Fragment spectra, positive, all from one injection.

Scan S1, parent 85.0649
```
productMz=55.0183 | y=1 | ion=C3H3O+
productMz=56.0501 | y=1
productMz=57.0338 | y=12 | ion=C3H5O+
productMz=57.0532 | y=4
productMz=65.0167 | y=1
productMz=67.0544 | y=1 | ion=C5H7+
productMz=85.0649 | y=100 | ion=C5H9O+ precursor
```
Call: The ion is C5H9O+. May be an in-source fragment. tR 3.8 min. Collision energy 30.

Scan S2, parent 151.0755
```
productMz=67.0545 | y=3 | ion=C5H7+
productMz=69.0337 | y=12 | ion=C4H5O+
productMz=79.0544 | y=3 | ion=C6H7+
productMz=81.0700 | y=9 | ion=C6H9+
productMz=91.0544 | y=15 | ion=C7H7+
productMz=93.0700 | y=3 | ion=C7H9+
productMz=95.0857 | y=14 | ion=C7H11+
productMz=105.0700 | y=34 | ion=C8H9+
productMz=109.0650 | y=42 | ion=C7H9O+
productMz=109.1011 | y=3
productMz=119.0494 | y=5 | ion=C8H7O+
productMz=123.0807 | y=15 | ion=C8H11O+
productMz=133.0649 | y=12 | ion=C9H9O+
productMz=151.0755 | y=100 | ion=C9H11O2+ precursor
```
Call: The ion is C9H11O2+. tR 3.8 min. Collision energy 30.

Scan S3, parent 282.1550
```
productMz=78.0340 | y=5
productMz=85.0649 | y=40 | ion=C5H9O+
productMz=103.0755 | y=17 | ion=C5H11O2+
productMz=106.0288 | y=100
productMz=124.0395 | y=41
productMz=141.0182 | y=5 | ion=C6H5O4+
productMz=147.0441 | y=4 | ion=C9H7O2+
productMz=175.0391 | y=19
productMz=207.0654 | y=37
```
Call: The ion is C11H24NO7+. tR 3.8 min. Collision energy 30.

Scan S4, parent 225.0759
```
productMz=81.0700 | y=8 | ion=C6H9+
productMz=85.0285 | y=94 | ion=C4H5O2+
productMz=109.1013 | y=12 | ion=C8H13+
productMz=119.0493 | y=16 | ion=C8H7O+
productMz=121.1013 | y=8
productMz=123.1169 | y=99
productMz=139.9147 | y=9
productMz=147.0442 | y=22 | ion=C9H7O2+
productMz=149.0963 | y=18
productMz=175.0392 | y=69 | ion=C10H7O3+
productMz=189.1275 | y=10
productMz=192.0419 | y=13 | ion=C10H8O4+•
productMz=207.0654 | y=100 | ion=C11H11O4+
productMz=207.1382 | y=31
```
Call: Sinapic acid, COc1cc(C=CC(=O)O)cc(OC)c1O or a close isomer (C11H12O5, [M+H]+). tR 3.8 min. Collision energy 30.
Structure candidates for C11H12O5 [M+H]+, most likely first: Sinapic acid, COc1cc(C=CC(=O)O)cc(OC)c1O: 49% | 3-(3-hydroxy-4,5-dimethoxyphenyl)prop-2-enoic acid, COc1cc(C=CC(=O)O)cc(O)c1OC: 4% | something else: 47%

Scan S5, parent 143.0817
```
productMz=80.0497 | y=4 | ion=C5H6N+
productMz=82.0652 | y=23 | ion=C5H8N+
productMz=84.0447 | y=12 | ion=C4H6NO+
productMz=98.0601 | y=4 | ion=C5H8NO+
productMz=108.0450 | y=20 | ion=C6H6NO+
productMz=125.0710 | y=100 | ion=C6H9N2O+
productMz=126.0553 | y=32 | ion=C6H8NO2+
productMz=143.0816 | y=39 | ion=C6H11N2O2+ precursor
```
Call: Likely formula C6H10N2O2 ([M+H]+, ion C6H11N2O2+). tR 3.9 min. Collision energy 30.

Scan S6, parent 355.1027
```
productMz=193.0497 | y=100 | ion=C10H9O4+
```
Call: The ion is C16H19O9+. tR 3.8 min. Collision energy 30.
Structure candidates for C16H18O9 [M+H]+, most likely first: Scopolin, COc1cc2ccc(=O)oc2cc1OC1OC(CO)C(O)C(O)C1O: 30% | COc1cc2ccc(OC3OC(CO)C(O)C(O)C3O)cc2oc1=O: 5% | something else: 65%

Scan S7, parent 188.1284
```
productMz=83.0857 | y=7 | ion=C6H11+
productMz=86.0965 | y=8 | ion=C5H12N+
productMz=97.1013 | y=17 | ion=C7H13+
productMz=100.1123 | y=7 | ion=C6H14N+
productMz=107.0856 | y=22 | ion=C8H11+
productMz=124.1123 | y=15 | ion=C8H14N+
productMz=125.0963 | y=29 | ion=C8H13O+
productMz=132.1019 | y=8 | ion=C6H14NO2+
productMz=135.0806 | y=17 | ion=C9H11O+
productMz=142.0320 | y=10
productMz=142.1230 | y=21 | ion=C8H16NO+
productMz=142.1590 | y=17
productMz=153.0910 | y=15 | ion=C9H13O2+
productMz=170.1177 | y=100 | ion=C9H16NO2+
```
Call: Likely formula C9H17NO3 ([M+H]+, ion C9H18NO3+). tR 3.9 min. Collision energy 30.
Structure candidates for C9H17NO3 [M+H]+, most likely first: 9-amino-9-oxononanoic acid, NC(=O)CCCCCCCC(=O)O: 35% | 8-amino-7-oxononanoic acid, CC(N)C(=O)CCCCCC(=O)O: 7% | 8-amino-2-methyl-8-oxooctanoic acid, CC(CCCCCC(N)=O)C(=O)O: 5% | something else: 53%

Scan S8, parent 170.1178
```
productMz=55.0546 | y=30 | ion=C4H7+
productMz=67.0545 | y=22 | ion=C5H7+
productMz=79.0543 | y=26 | ion=C6H7+
productMz=83.0856 | y=63 | ion=C6H11+
productMz=97.1013 | y=96 | ion=C7H13+
productMz=107.0857 | y=84 | ion=C8H11+
productMz=124.1123 | y=43 | ion=C8H14N+
productMz=125.0963 | y=100 | ion=C8H13O+
productMz=135.0806 | y=48 | ion=C9H11O+
productMz=142.1229 | y=47 | ion=C8H16NO+
productMz=152.0708 | y=22
productMz=153.0911 | y=25 | ion=C9H13O2+
productMz=156.0294 | y=22
productMz=170.1175 | y=88 | ion=C9H16NO2+ precursor
```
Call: The ion is C9H16NO2+. May be an in-source fragment of S7. tR 3.9 min. Collision energy 30.

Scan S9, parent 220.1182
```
productMz=72.0445 | y=8 | ion=C3H6NO+
productMz=85.0650 | y=6 | ion=C5H9O+
productMz=90.0551 | y=100 | ion=C3H8NO2+
productMz=95.0495 | y=5 | ion=C6H7O+
productMz=98.0238 | y=7 | ion=C4H4NO2+
productMz=103.0755 | y=8 | ion=C5H11O2+ (piece *C(O)C(C)(C)CO)
productMz=116.0344 | y=14 | ion=C4H6NO3+ (piece *C(=O)NCCC(=O)O)
productMz=124.0760 | y=9 | ion=C7H10NO+
productMz=142.0863 | y=6 | ion=C7H12NO2+
productMz=174.0552 | y=7
productMz=184.0971 | y=27 | ion=C9H14NO3+
productMz=202.1078 | y=57 | ion=C9H16NO4+
productMz=220.1183 | y=68 | ion=C9H18NO5+ precursor
```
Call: [M+H]+ of pantothenic acid (C9H17NO5); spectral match. CC(C)(CO)C(O)C(=O)NCCC(=O)O. tR 3.8 min. Collision energy 30.

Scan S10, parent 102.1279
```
productMz=56.0498 | y=2
productMz=58.0655 | y=7 | ion=C3H8N+
productMz=60.0447 | y=1
productMz=72.0809 | y=3 | ion=C4H10N+
productMz=74.0966 | y=17 | ion=C4H12N+
productMz=85.0284 | y=1
productMz=102.1279 | y=100 | ion=C6H16N+ precursor
```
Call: Likely formula C6H15N ([M+H]+, ion C6H16N+). tR 3.9 min. Collision energy 30.
Structure candidates for C6H15N [M+H]+, most likely first: Triethylamine, CCN(CC)CC: 57% | something else: 43%

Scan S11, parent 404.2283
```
productMz=85.0285 | y=41 | ion=C4H5O2+
productMz=109.0648 | y=13 | ion=C7H9O+
productMz=123.1170 | y=62 | ion=C9H15+
productMz=147.0805 | y=8 | ion=C10H11O+
productMz=147.1169 | y=10 | ion=C11H15+
productMz=149.0964 | y=10 | ion=C10H13O+
productMz=151.0755 | y=44 | ion=C9H11O2+
productMz=163.1118 | y=8 | ion=C11H15O+
productMz=165.1274 | y=7 | ion=C11H17O+
productMz=189.1275 | y=54 | ion=C13H17O+
productMz=207.0657 | y=10 | ion=C11H11O4+
productMz=207.1381 | y=100 | ion=C13H19O2+
productMz=225.1487 | y=15 | ion=C13H21O3+
productMz=369.1912 | y=9 | ion=C19H29O7+
```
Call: Likely formula C19H30O8 ([M+NH4]+, ion C19H34NO8+). tR 3.8 min. Collision energy 30.

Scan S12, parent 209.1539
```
productMz=83.0492 | y=53 | ion=C5H7O+
productMz=95.0492 | y=65 | ion=C6H7O+
productMz=107.0857 | y=67 | ion=C8H11+
productMz=109.0649 | y=57 | ion=C7H9O+
productMz=121.1013 | y=63 | ion=C9H13+
productMz=131.0857 | y=82 | ion=C10H11+
productMz=149.0963 | y=100 | ion=C10H13O+
productMz=151.1121 | y=53 | ion=C10H15O+
productMz=153.0911 | y=63 | ion=C9H13O2+
productMz=163.1119 | y=79 | ion=C11H15O+
productMz=167.1432 | y=81 | ion=C11H19O+
productMz=191.1070 | y=64
productMz=191.1434 | y=60 | ion=C13H19O+
productMz=209.1539 | y=99 | ion=C13H21O2+ precursor
```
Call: The ion is C13H21O2+. tR 3.9 min. Collision energy 30.

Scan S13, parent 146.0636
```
productMz=55.0546 | y=52 | ion=C4H7+
productMz=61.0109 | y=60 | ion=C2H5S+
productMz=65.0059 | y=14 | ion=CH5OS+
productMz=75.0262 | y=21 | ion=C3H7S+
productMz=81.0337 | y=7 | ion=C5H5O+
productMz=82.0653 | y=52 | ion=C5H8N+
productMz=87.0266 | y=45 | ion=C4H7S+
productMz=98.0602 | y=32 | ion=C5H8NO+
productMz=101.0424 | y=54 | ion=C5H9S+
productMz=112.8466 | y=6
productMz=129.0366 | y=10 | ion=C6H9OS+
productMz=146.0631 | y=100 | ion=C6H12NOS+ precursor
```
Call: The ion is C6H12NOS+. tR 3.9 min. Collision energy 30.

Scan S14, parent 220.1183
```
productMz=72.0445 | y=8 | ion=C3H6NO+
productMz=85.0649 | y=6 | ion=C5H9O+
productMz=90.0551 | y=100 | ion=C3H8NO2+
productMz=95.0491 | y=4 | ion=C6H7O+
productMz=98.0238 | y=8 | ion=C4H4NO2+
productMz=103.0756 | y=7 | ion=C5H11O2+ (piece *C(O)C(C)(C)CO)
productMz=116.0343 | y=16 | ion=C4H6NO3+ (piece *C(=O)NCCC(=O)O)
productMz=124.0758 | y=8 | ion=C7H10NO+
productMz=142.0864 | y=5 | ion=C7H12NO2+
productMz=184.0972 | y=30 | ion=C9H14NO3+
productMz=202.1078 | y=59 | ion=C9H16NO4+
productMz=220.1183 | y=63 | ion=C9H18NO5+ precursor
```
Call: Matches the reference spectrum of pantothenic acid. Formula C9H17NO5, ion [M+H]+, structure CC(C)(CO)C(O)C(=O)NCCC(=O)O. tR 3.9 min. Collision energy 30.

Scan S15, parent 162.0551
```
productMz=118.0652 | y=100 | ion=C8H8N+
productMz=144.0445 | y=11 | ion=C9H6NO+
productMz=162.0551 | y=70 | ion=C9H8NO2+ precursor
```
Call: C9H7NO2, seen as [M+H]+. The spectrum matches Indole-3-carboxylic acid, O=C(O)c1c[nH]c2ccccc12 (MSI level 2). tR 3.8 min. Collision energy 30.

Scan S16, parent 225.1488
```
productMz=85.0285 | y=93 | ion=C4H5O2+
productMz=109.1014 | y=13 | ion=C8H13+
productMz=119.0493 | y=16 | ion=C8H7O+
productMz=121.1012 | y=8 | ion=C9H13+
productMz=123.1169 | y=100 | ion=C9H15+
productMz=139.9147 | y=7
productMz=147.0441 | y=18
productMz=149.0962 | y=17 | ion=C10H13O+
productMz=175.0392 | y=55
productMz=189.1276 | y=9 | ion=C13H17O+
productMz=192.0419 | y=10
productMz=207.0654 | y=89
productMz=207.1381 | y=35 | ion=C13H19O2+
productMz=225.1484 | y=11 | ion=C13H21O3+ precursor
```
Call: Likely formula C13H20O3 ([M+H]+, ion C13H21O3+). tR 3.8 min. Collision energy 30.

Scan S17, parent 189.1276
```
productMz=69.0337 | y=10 | ion=C4H5O+
productMz=101.0235 | y=5
productMz=119.0857 | y=11 | ion=C9H11+
productMz=131.0857 | y=11 | ion=C10H11+
productMz=145.1015 | y=14 | ion=C11H13+
productMz=147.0808 | y=12 | ion=C10H11O+
productMz=147.1170 | y=37 | ion=C11H15+
productMz=156.0935 | y=9 | ion=C12H12+•
productMz=157.0133 | y=6
productMz=161.1327 | y=9 | ion=C12H17+
productMz=165.0216 | y=21
productMz=171.1172 | y=34 | ion=C13H15+
productMz=174.1043 | y=5 | ion=C12H14O+•
productMz=189.1277 | y=100 | ion=C13H17O+ precursor
```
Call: The ion is C13H17O+. tR 3.9 min. Collision energy 30.

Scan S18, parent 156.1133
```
productMz=84.0809 | y=14 | ion=C5H10N+
productMz=86.0965 | y=7 | ion=C5H12N+
productMz=111.0918 | y=100 | ion=C6H11N2+
productMz=112.0758 | y=6 | ion=C6H10NO+
productMz=156.1134 | y=19 | ion=C7H14N3O+ precursor
```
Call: Likely formula C7H13N3O ([M+H]+, ion C7H14N3O+). Class: Carboxylic acids and derivatives. tR 3.8 min. Collision energy 30.

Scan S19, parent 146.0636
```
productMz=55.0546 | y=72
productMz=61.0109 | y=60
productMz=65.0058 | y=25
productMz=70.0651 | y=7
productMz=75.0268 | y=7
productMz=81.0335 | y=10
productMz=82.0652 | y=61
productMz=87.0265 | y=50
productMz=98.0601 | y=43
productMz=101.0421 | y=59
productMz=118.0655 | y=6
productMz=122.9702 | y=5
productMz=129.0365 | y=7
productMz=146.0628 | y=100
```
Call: Not annotated. tR 3.8 min. Collision energy 30.

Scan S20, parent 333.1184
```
productMz=85.0285 | y=7 | ion=C4H5O2+
productMz=111.0442 | y=9 | ion=C6H7O2+
productMz=127.0394 | y=5 | ion=C6H7O3+
productMz=139.0391 | y=65 | ion=C7H7O3+
productMz=141.0548 | y=12 | ion=C7H9O3+
productMz=153.1282 | y=5 | ion=C10H17O+
productMz=171.0653 | y=100 | ion=C8H11O4+
productMz=267.0493 | y=10 | ion=C12H11O7+
productMz=285.0616 | y=12 | ion=C12H13O8+
```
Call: Likely formula C14H20O9 ([M+H]+, ion C14H21O9+). tR 3.8 min. Collision energy 30.
Structure candidates for C14H20O9 [M+H]+, most likely first: Koaburaside, COc1cc(OC2OC(CO)C(O)C(O)C2O)cc(OC)c1O: 23% | Leonuriside A, COc1cc(O)cc(OC)c1OC1OC(CO)C(O)C(O)C1O: 7% | COc1ccc(O)c(OC2OC(CO)C(O)C(O)C2O)c1OC: 3% | COc1cc(OC2OC(CO)C(O)C(O)C2O)cc(O)c1OC: 3% | something else: 64%

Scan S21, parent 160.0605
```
productMz=95.0492 | y=8
productMz=96.0445 | y=15 | ion=C5H6NO+
productMz=96.0809 | y=10
productMz=97.0285 | y=49 | ion=C5H5O2+
productMz=114.0551 | y=100 | ion=C5H8NO2+
productMz=142.0501 | y=12 | ion=C6H8NO3+
productMz=142.9961 | y=6
productMz=145.0525 | y=4
productMz=160.0606 | y=10 | ion=C6H10NO4+ precursor
```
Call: Likely formula C6H9NO4 ([M+H]+, ion C6H10NO4+). tR 3.8 min. Collision energy 30.

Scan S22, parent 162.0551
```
productMz=118.0652 | y=100 | ion=C8H8N+
productMz=144.0446 | y=12 | ion=C9H6NO+
productMz=162.0551 | y=67 | ion=C9H8NO2+ precursor
```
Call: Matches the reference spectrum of Indole-3-carboxylic acid. Formula C9H7NO2, ion [M+H]+, structure C(=O)(O)c1c[nH]c2ccccc12. tR 3.9 min. Collision energy 30.

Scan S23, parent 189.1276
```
productMz=69.0336 | y=11 | ion=C4H5O+
productMz=105.0701 | y=4 | ion=C8H9+
productMz=119.0857 | y=11 | ion=C9H11+
productMz=131.0856 | y=13 | ion=C10H11+
productMz=145.1013 | y=14 | ion=C11H13+
productMz=147.0807 | y=12 | ion=C10H11O+
productMz=147.1169 | y=33 | ion=C11H15+
productMz=156.0934 | y=10 | ion=C12H12+•
productMz=157.0131 | y=5
productMz=161.1325 | y=7 | ion=C12H17+
productMz=165.0216 | y=21
productMz=171.1170 | y=32 | ion=C13H15+
productMz=174.1042 | y=7 | ion=C12H14O+•
productMz=189.1276 | y=100 | ion=C13H17O+ precursor
```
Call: The ion is C13H17O+. tR 3.8 min. Collision energy 30.

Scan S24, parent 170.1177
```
productMz=55.0546 | y=28 | ion=C4H7+
productMz=67.0544 | y=21 | ion=C5H7+
productMz=79.0542 | y=26 | ion=C6H7+
productMz=83.0856 | y=56 | ion=C6H11+
productMz=97.1013 | y=95 | ion=C7H13+
productMz=107.0856 | y=84 | ion=C8H11+
productMz=124.1123 | y=43 | ion=C8H14N+
productMz=125.0962 | y=100 | ion=C8H13O+
productMz=135.0805 | y=49 | ion=C9H11O+
productMz=142.1228 | y=45 | ion=C8H16NO+
productMz=152.0705 | y=19
productMz=153.0910 | y=26 | ion=C9H13O2+
productMz=155.0340 | y=80
productMz=170.1179 | y=98 | ion=C9H16NO2+ precursor
```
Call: The ion is C9H16NO2+. tR 3.8 min. Collision energy 30.
Structure candidates for C9H17NO3 [M+H-H2O]+, most likely first: 9-amino-9-oxononanoic acid, NC(=O)CCCCCCCC(=O)O: 10% | something else: 90%

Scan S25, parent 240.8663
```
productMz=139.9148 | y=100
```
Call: Not annotated. tR 3.8 min. Collision energy 30.

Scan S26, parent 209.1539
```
productMz=55.0546 | y=38 | ion=C4H7+
productMz=83.0492 | y=57 | ion=C5H7O+
productMz=83.0856 | y=45 | ion=C6H11+
productMz=95.0493 | y=38 | ion=C6H7O+
productMz=107.0856 | y=44 | ion=C8H11+
productMz=109.0649 | y=54 | ion=C7H9O+
productMz=121.1012 | y=42 | ion=C9H13+
productMz=149.0962 | y=41 | ion=C10H13O+
productMz=151.1120 | y=61 | ion=C10H15O+
productMz=153.0912 | y=49 | ion=C9H13O2+
productMz=163.1119 | y=40 | ion=C11H15O+
productMz=167.1433 | y=97 | ion=C11H19O+
productMz=191.1433 | y=61 | ion=C13H19O+
productMz=209.1541 | y=100 | ion=C13H21O2+ precursor
```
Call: The ion is C13H21O2+. tR 3.8 min. Collision energy 30.

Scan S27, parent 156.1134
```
productMz=84.0809 | y=15 | ion=C5H10N+
productMz=111.0917 | y=100 | ion=C6H11N2+
productMz=112.0757 | y=6 | ion=C6H10NO+
productMz=156.1133 | y=16 | ion=C7H14N3O+ precursor
```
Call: Likely formula C7H13N3O ([M+H]+, ion C7H14N3O+). tR 3.8 min. Collision energy 30.

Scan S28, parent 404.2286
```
productMz=85.0285 | y=29 | ion=C4H5O2+
productMz=109.0649 | y=7 | ion=C7H9O+
productMz=123.1170 | y=46 | ion=C9H15+
productMz=147.0804 | y=7 | ion=C10H11O+
productMz=147.1172 | y=7 | ion=C11H15+
productMz=149.0965 | y=6 | ion=C10H13O+
productMz=151.0756 | y=50 | ion=C9H11O2+
productMz=163.1117 | y=7 | ion=C11H15O+
productMz=189.1277 | y=53 | ion=C13H17O+
productMz=207.0658 | y=7 | ion=C11H11O4+
productMz=207.1382 | y=100 | ion=C13H19O2+
productMz=225.1123 | y=7 | ion=C12H17O4+
productMz=225.1488 | y=13 | ion=C13H21O3+
productMz=369.1912 | y=15 | ion=C19H29O7+
```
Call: Likely formula C19H30O8 ([M+NH4]+, ion C19H34NO8+). tR 3.9 min. Collision energy 30.

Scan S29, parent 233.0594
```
productMz=76.0394 | y=22 | ion=C2H6NO2+
productMz=84.0445 | y=44 | ion=C4H6NO+
productMz=112.0217 | y=16 | ion=C5H6NS+
productMz=114.0374 | y=53 | ion=C5H8NS+
productMz=116.0166 | y=8 | ion=C4H6NOS+
productMz=130.0323 | y=100 | ion=C5H8NOS+
productMz=140.0167 | y=19 | ion=C6H6NOS+
productMz=143.0275 | y=11 | ion=C5H7N2OS+
productMz=158.0276 | y=7 | ion=C6H8NO2S+
productMz=169.0608 | y=65 | ion=C7H9N2O3+
productMz=187.0255 | y=8
productMz=187.0540 | y=15 | ion=C7H11N2O2S+
productMz=215.0488 | y=43 | ion=C8H11N2O3S+
productMz=233.0593 | y=76 | ion=C8H13N2O4S+ precursor
```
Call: The ion is C8H13N2O4S+. tR 3.9 min. Collision energy 30.

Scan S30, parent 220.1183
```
productMz=72.0445 | y=6 | ion=C3H6NO+
productMz=85.0649 | y=4 | ion=C5H9O+
productMz=90.0551 | y=100 | ion=C3H8NO2+
productMz=98.0237 | y=6 | ion=C4H4NO2+
productMz=103.0754 | y=8 | ion=C5H11O2+ (piece *C(O)C(C)(C)CO)
productMz=116.0343 | y=14 | ion=C4H6NO3+ (piece *C(=O)NCCC(=O)O)
productMz=124.0758 | y=6 | ion=C7H10NO+
productMz=142.0866 | y=5 | ion=C7H12NO2+
productMz=184.0970 | y=25 | ion=C9H14NO3+
productMz=202.1076 | y=42 | ion=C9H16NO4+
productMz=220.1182 | y=68 | ion=C9H18NO5+ precursor
```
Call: Neutral formula C9H17NO5 ([M+H]+); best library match pantothenic acid, SMILES N(CCC(=O)O)C(=O)C(O)C(C)(C)CO. tR 3.8 min. Collision energy 30.

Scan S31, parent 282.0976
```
productMz=85.0649 | y=100 | ion=C5H9O+
productMz=103.0755 | y=42 | ion=C5H11O2+
productMz=106.0289 | y=8 | ion=C6H4NO+
productMz=119.0495 | y=4 | ion=C8H7O+
productMz=124.0395 | y=4 | ion=C6H6NO2+
productMz=147.0442 | y=7 | ion=C9H7O2+
productMz=175.0393 | y=25 | ion=C10H7O3+
productMz=207.0655 | y=46 | ion=C11H11O4+
```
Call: The ion is C13H16NO6+. tR 3.9 min. Collision energy 30.

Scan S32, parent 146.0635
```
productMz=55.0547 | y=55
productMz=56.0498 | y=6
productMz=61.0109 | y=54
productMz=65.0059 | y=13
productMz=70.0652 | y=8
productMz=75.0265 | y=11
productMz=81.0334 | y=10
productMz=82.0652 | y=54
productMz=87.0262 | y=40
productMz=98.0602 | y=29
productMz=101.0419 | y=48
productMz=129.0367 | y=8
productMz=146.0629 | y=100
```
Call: No annotation. tR 3.8 min. Collision energy 30.

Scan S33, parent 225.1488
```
productMz=81.0700 | y=8 | ion=C6H9+
productMz=85.0286 | y=95 | ion=C4H5O2+
productMz=109.1014 | y=12 | ion=C8H13+
productMz=119.0495 | y=14 | ion=C8H7O+
productMz=121.1015 | y=9 | ion=C9H13+
productMz=123.1170 | y=100 | ion=C9H15+
productMz=147.0444 | y=17
productMz=149.0964 | y=15 | ion=C10H13O+
productMz=175.0393 | y=54
productMz=189.1278 | y=7 | ion=C13H17O+
productMz=192.0423 | y=10
productMz=207.0655 | y=88
productMz=207.1382 | y=36 | ion=C13H19O2+
productMz=225.1489 | y=9 | ion=C13H21O3+ precursor
```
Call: Likely formula C13H20O3 ([M+H]+, ion C13H21O3+). tR 3.9 min. Collision energy 30.

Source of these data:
Source: Arabidopsis thaliana
MS platform: Thermo Q Exactive HF hybrid Orbitrap
Material: plant tissue
Method: HILIC amide, positive mode
Title: Arabidopsis Nit1 knockout metabolomics
Repository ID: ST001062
